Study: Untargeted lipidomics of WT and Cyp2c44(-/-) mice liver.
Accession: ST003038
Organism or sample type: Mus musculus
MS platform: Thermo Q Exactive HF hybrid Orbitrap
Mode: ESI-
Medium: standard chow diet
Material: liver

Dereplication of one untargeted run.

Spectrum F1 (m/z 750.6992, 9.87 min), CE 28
{"mz": 59.0806, "i": 129}
{"mz": 106.1017, "i": 134}
{"mz": 118.9047, "i": 138}
{"mz": 134.0164, "i": 121}
{"mz": 157.0382, "i": 116} [C6H7NO4-•]
{"mz": 215.7897, "i": 358}
{"mz": 283.2643, "i": 150} [C18H35O2-]
{"mz": 300.9720, "i": 209}
{"mz": 448.4536, "i": 262} [C30H58NO-]
{"mz": 704.6948, "i": 999} [C46H90NO3- loss of CH2O2]
{"mz": 705.6873, "i": 263}
What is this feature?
The ion is C47H92NO5-. (p = 0.95)

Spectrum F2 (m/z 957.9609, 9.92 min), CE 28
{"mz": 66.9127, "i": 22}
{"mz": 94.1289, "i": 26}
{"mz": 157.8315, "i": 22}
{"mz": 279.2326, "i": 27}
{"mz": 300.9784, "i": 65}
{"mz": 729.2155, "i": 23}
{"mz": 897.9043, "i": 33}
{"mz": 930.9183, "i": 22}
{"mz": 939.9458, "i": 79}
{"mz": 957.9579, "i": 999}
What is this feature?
Unknown.

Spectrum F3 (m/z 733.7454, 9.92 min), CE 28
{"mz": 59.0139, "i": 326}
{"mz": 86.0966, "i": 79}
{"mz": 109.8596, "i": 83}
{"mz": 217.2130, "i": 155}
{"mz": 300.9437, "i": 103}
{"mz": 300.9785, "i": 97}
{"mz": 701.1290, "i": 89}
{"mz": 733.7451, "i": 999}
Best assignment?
Not annotated.

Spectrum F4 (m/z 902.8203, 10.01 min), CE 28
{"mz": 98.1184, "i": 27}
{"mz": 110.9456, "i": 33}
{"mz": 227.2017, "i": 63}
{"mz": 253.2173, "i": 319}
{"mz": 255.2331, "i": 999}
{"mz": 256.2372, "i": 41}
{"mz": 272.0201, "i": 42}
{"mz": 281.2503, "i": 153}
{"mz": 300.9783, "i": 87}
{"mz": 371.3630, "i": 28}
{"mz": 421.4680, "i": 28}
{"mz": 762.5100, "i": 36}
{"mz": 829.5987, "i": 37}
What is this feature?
No annotation.

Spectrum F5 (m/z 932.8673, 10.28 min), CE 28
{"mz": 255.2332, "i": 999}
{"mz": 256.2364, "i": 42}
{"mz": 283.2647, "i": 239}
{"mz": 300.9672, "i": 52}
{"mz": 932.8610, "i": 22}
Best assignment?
No confident match or formula.
